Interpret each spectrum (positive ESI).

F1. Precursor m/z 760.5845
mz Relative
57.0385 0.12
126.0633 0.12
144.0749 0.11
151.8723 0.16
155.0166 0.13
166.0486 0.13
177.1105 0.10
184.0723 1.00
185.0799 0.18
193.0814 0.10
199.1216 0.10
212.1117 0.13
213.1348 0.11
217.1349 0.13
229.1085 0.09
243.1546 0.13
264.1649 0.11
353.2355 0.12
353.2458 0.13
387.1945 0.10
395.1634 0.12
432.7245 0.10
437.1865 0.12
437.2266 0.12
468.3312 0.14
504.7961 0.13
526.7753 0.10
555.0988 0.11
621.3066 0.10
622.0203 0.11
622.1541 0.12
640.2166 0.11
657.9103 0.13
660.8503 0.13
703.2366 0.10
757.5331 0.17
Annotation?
PC 34:1, C42H82NO8P, [M+H]+; phosphatidylcholine by its class-specific fragments. Sum composition; the individual chains are not resolved. Eluted at 276 s.
Peaks: 166.0486: C8H8NO3+ | 184.0723: C5H15NO4P+ | 185.0799: C9H13O4+ | 353.2355: C23H31NO2+• | 437.2266: C20H38O8P+

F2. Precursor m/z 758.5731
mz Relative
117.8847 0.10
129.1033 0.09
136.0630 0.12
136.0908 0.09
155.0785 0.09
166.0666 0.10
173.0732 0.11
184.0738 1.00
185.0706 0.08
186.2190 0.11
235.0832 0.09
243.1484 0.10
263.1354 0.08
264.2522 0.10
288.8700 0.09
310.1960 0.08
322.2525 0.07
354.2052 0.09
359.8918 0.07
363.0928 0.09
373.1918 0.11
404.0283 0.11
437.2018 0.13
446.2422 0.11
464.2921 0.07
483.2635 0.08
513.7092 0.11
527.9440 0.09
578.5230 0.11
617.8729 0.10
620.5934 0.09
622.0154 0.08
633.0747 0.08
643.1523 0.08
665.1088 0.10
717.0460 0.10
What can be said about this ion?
Lipid: PC 34:2 (C42H80NO8P, [M+H]+). Only the total of carbons and double bonds is known. Eluted at 285 s.
Peaks: 184.0738: C5H15NO4P+ | 322.2525: C23H32N+ | 373.1918: C22H30O3P+ | 446.2422: C22H39O7P+• | 578.5230: C33H73NO4P+ | 620.5934: C40H78NO3+

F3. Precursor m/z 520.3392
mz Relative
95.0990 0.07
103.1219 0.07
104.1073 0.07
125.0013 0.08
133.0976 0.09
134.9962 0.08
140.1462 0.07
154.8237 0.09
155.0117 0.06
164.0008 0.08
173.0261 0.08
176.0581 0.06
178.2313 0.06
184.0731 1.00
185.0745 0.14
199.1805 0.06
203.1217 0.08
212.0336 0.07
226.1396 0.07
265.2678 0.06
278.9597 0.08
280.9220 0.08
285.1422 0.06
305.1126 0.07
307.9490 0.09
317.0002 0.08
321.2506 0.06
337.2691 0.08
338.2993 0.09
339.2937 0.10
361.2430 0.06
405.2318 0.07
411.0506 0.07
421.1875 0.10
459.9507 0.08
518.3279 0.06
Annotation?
Lipid: LPC 18:2 (C26H50NO7P, [M+H]+). Double-bond position and branching are not determined. Eluted at 308 s.
Peaks: 104.1073: C5H14NO+ | 184.0731: C5H15NO4P+ | 305.1126: C13H22O6P+

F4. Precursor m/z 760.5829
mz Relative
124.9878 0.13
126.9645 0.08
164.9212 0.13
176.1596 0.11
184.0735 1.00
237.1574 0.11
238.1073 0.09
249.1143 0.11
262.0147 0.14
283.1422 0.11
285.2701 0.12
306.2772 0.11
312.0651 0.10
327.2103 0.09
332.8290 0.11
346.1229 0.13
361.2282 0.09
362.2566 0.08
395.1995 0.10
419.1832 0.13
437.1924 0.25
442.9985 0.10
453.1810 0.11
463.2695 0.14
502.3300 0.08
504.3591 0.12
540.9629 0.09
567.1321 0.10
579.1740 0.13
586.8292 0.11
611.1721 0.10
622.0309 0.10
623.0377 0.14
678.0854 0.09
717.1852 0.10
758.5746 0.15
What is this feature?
Fragments are those of a phosphatidylcholine. Mass fits PC 34:1, C42H82NO8P, as [M+H]+. Eluted at 329 s.
Peaks: 184.0735: C5H15NO4P+ | 238.1073: C12H16NO4+ | 249.1143: C17H15NO+• | 283.1422: C14H21NO5+• | 306.2772: C20H36NO+ | 327.2103: C25H27+ | 502.3300: C26H49NO6P+

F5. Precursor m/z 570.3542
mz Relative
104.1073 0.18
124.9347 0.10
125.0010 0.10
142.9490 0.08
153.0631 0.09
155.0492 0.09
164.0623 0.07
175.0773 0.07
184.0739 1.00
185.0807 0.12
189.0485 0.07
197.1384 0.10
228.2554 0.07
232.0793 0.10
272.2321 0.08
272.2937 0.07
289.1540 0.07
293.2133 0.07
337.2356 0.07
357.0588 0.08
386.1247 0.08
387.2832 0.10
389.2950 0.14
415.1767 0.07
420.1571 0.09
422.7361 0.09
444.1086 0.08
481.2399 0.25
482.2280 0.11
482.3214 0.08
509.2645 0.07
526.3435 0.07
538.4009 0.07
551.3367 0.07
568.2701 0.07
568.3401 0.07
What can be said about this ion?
Lipid: LPC 22:5 (C30H52NO7P, [M+H]+). Eluted at 370 s.
Peaks: 104.1073: C5H14NO+ | 155.0492: C11H7O+ | 184.0739: C5H15NO4P+ | 185.0807: C9H13O4+ | 272.2937: C17H38NO+ | 337.2356: C20H33O4+ | 482.3214: C23H49NO7P+ (loss of C7H4)

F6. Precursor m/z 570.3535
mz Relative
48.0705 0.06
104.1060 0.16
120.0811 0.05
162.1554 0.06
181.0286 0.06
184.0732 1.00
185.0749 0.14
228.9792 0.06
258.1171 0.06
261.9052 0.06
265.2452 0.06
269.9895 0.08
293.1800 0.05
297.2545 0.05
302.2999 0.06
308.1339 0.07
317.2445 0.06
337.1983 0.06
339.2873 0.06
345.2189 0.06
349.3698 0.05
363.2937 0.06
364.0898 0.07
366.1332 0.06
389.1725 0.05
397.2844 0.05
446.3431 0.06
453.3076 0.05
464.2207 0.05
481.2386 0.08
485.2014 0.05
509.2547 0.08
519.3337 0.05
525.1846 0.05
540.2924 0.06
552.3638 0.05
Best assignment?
Lipid: LPC 22:5 (C30H52NO7P, [M+H]+). Eluted at 375 s.
Peaks: 104.1060: C5H14NO+ | 120.0811: C8H10N+ | 184.0732: C5H15NO4P+ | 339.2873: C21H39O3+ | 345.2189: C18H34O4P+ | 389.1725: C18H30O7P+ | 397.2844: C23H42O3P+

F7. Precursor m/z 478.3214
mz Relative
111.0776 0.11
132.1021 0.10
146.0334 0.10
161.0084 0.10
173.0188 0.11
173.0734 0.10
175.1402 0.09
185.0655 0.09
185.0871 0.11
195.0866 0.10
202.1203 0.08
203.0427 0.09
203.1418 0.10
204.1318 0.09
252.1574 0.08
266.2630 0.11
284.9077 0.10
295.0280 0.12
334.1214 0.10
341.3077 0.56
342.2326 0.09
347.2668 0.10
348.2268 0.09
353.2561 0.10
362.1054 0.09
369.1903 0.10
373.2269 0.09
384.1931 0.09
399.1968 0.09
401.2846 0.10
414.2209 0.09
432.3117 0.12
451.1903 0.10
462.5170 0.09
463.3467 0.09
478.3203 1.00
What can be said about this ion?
No confident match or formula. Eluted at 404 s.

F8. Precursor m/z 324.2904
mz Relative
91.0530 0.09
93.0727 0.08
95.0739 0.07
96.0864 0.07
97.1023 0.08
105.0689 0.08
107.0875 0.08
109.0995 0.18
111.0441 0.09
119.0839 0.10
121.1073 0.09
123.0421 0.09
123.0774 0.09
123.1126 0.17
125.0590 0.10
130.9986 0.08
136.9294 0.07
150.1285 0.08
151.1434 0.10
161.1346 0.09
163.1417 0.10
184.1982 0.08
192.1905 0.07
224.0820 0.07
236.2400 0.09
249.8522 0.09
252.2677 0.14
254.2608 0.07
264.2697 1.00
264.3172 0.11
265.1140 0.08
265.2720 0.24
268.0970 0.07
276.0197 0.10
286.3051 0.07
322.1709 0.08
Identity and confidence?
Ion formula C20H38NO2+; adduct and structure open. Eluted at 405 s.
Peaks: 105.0689: C8H9+ | 111.0441: C6H7O2+ | 125.0590: C7H9O2+ | 150.1285: C10H16N+ | 252.2677: C17H34N+ (loss of C3H4O2) | 264.2697: C18H34N+ (loss of C2H4O2)

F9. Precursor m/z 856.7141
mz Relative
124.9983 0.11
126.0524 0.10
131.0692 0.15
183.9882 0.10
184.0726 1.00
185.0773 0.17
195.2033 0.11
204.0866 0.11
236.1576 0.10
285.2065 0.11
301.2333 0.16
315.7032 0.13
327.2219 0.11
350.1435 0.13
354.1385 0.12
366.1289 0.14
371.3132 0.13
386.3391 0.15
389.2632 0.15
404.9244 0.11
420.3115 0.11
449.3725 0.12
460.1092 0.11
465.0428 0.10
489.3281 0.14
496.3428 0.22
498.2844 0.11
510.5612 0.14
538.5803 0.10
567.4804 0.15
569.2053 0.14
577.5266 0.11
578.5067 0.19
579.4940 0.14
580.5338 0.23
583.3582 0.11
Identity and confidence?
Lipid: PC O-42:2 (C50H98NO7P, [M+H]+). Only the total of carbons and double bonds is known. Eluted at 495 s.
Peaks: 131.0692: C6H11O3+ | 184.0726: C5H15NO4P+ | 285.2065: C16H29O4+ | 371.3132: C22H43O4+ | 420.3115: C25H42NO4+ | 449.3725: C25H54O4P+ | 510.5612: C34H72NO+

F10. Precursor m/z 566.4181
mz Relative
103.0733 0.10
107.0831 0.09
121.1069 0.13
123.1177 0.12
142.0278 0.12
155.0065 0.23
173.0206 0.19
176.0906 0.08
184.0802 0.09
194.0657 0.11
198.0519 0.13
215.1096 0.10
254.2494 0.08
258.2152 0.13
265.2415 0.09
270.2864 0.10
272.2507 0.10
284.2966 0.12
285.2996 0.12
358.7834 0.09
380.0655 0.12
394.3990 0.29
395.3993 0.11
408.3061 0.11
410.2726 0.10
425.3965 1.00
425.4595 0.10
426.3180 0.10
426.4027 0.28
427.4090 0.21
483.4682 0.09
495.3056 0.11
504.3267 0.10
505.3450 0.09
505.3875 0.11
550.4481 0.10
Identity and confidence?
Fragments are those of a lysophosphatidylethanolamine. Mass fits LPE 24:0, C29H60NO7P, as [M+H]+. Branching and the place of the chain on the backbone are not determined. Eluted at 539 s.
Peaks: 123.1177: C9H15+ | 173.0206: C3H10O6P+ | 176.0906: C7H14NO4+ | 198.0519: C5H13NO5P+ | 425.3965: C27H53O3+

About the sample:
Species named by the depositors: Pseudomonas aeruginosa group
Acquired on: maXis
Material: sputum culture in artificial CF medium
Health: cystic fibrosis
Setting: pH 5
Dataset: WinCF pH Experiments
